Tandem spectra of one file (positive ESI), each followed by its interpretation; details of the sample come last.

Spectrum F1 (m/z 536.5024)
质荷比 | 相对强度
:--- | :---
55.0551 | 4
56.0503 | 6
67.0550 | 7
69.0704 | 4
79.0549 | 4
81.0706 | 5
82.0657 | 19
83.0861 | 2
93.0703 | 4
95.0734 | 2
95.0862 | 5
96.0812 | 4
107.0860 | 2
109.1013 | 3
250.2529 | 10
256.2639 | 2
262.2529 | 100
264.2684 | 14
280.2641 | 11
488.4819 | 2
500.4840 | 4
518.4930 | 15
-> C34H66NO3+; most likely C34H65NO3 as [M+H]+. No structure assigned. Likely class: Sphingolipids. Observed at 3.9 min.

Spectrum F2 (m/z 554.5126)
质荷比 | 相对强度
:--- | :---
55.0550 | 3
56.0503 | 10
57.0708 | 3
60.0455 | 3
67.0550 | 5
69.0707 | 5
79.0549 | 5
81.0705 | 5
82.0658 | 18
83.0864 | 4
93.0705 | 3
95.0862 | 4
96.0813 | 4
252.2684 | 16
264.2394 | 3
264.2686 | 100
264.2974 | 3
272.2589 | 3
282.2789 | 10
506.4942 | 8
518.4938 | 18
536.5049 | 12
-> C34H68NO4+; most likely C34H67NO4 as [M+H]+. No structure assigned. Likely class: Sphingolipids. Observed at 3.9 min.

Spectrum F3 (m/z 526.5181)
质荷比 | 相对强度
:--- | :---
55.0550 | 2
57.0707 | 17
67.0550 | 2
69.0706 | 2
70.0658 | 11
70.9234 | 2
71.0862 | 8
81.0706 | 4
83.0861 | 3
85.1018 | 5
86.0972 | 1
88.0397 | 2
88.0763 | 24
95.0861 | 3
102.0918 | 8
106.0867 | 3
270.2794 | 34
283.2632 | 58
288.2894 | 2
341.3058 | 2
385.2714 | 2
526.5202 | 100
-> The ion is C33H68NO3+. Observed at 3.9 min.

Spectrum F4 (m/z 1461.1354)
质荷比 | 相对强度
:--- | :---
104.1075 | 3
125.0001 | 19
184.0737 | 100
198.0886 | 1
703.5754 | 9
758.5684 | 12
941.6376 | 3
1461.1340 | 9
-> Unknown. Observed at 4.0 min.

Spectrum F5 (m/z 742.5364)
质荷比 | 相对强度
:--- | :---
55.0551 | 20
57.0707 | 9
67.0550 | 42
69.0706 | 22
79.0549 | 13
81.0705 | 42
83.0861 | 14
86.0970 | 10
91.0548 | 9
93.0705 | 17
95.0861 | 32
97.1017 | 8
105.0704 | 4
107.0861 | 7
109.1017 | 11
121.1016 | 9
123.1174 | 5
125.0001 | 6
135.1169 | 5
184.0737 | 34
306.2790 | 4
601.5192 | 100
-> The ion is C39H78NNaO8P+. Another ion of the same compound would help confirm this. Observed at 4.0 min.

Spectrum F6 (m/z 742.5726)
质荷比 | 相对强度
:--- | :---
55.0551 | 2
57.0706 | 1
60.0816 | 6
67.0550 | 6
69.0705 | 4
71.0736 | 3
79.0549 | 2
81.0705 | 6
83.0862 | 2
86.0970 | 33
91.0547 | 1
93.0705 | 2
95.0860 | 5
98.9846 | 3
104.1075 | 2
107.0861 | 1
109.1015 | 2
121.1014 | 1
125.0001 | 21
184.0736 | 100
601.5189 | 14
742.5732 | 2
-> Lipid: PC O-34:3 (C42H80NO7P, [M+H]+). Only the total of carbons and double bonds is known. Observed at 4.1 min.

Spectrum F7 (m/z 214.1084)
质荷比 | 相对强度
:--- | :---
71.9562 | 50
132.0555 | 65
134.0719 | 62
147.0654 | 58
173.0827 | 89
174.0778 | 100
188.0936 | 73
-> Ion formula probably C11H12N5+. Observed at 4.4 min.

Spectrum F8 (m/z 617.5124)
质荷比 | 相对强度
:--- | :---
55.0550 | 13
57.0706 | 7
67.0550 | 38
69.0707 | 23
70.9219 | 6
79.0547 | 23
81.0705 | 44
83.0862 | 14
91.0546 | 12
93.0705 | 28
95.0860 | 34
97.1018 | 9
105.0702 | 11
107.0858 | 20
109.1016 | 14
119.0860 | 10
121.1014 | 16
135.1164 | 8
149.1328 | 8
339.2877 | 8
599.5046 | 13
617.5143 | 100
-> Ion formula probably C39H69O5+. Observed at 4.4 min.

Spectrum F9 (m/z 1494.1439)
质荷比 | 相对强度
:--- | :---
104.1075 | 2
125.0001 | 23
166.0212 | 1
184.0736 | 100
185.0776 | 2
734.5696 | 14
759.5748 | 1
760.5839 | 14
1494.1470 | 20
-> Not annotated. Observed at 4.4 min.

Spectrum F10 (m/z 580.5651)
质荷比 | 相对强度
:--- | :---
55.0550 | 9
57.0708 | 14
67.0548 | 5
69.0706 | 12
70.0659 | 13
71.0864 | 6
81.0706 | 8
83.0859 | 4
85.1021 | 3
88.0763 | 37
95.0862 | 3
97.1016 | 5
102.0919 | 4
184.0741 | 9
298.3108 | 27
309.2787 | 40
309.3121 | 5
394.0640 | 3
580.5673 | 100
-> Ion formula probably C37H74NO3+. Observed at 4.5 min.
Chance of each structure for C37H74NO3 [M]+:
- 15% CCCCCCCCC=CCCCCCCCC(=O)OCC[N+](C)(CCO)CCCCCCCCCCCCCC (in silico)
- 85% not listed

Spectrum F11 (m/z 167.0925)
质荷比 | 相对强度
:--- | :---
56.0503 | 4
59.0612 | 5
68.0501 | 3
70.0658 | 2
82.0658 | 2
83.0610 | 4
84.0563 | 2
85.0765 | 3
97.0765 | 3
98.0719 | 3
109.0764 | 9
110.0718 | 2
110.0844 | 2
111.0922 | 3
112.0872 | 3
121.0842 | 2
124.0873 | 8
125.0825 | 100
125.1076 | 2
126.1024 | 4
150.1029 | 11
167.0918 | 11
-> C7H11N4O+; most likely C7H10N4O as [M+H]+. No structure assigned. Likely class: Organonitrogen compounds. Observed at 4.6 min.
Chance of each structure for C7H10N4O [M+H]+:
- 6% CC(=O)Nc1nc(C)nc(C)n1 (in silico)
- 5% CC(=O)Nc1nnc(C)c(C)n1 (in silico)
- 4% N-[6-(methylamino)pyrimidin-4-yl]acetamide, CNc1cc(NC(C)=O)ncn1
- 85% not listed

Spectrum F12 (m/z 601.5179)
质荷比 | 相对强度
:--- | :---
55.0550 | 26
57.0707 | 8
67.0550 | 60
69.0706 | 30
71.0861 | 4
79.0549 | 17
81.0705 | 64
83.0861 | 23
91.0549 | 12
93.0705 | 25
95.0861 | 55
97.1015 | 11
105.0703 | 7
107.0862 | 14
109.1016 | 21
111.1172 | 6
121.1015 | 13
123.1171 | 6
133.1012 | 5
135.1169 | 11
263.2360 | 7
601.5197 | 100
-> C39H69O4+; most likely C39H70O5 as [M+H-H2O]+. No structure assigned. Likely class: Glycerolipids. Observed at 4.6 min.

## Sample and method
Sample origin: Mus musculus
Instrument: Q Exactive Plus
This injection: latitude and longitude as deposited: 35.19 N, 97.44 W; method: C8 reverse phase, positive polarity, ddMS2, Q Exactive Plus; treatment: influenza A virus infection; health: influenza; material: lung tissue; extract: methanol-water then dichloromethane-methanol
Study: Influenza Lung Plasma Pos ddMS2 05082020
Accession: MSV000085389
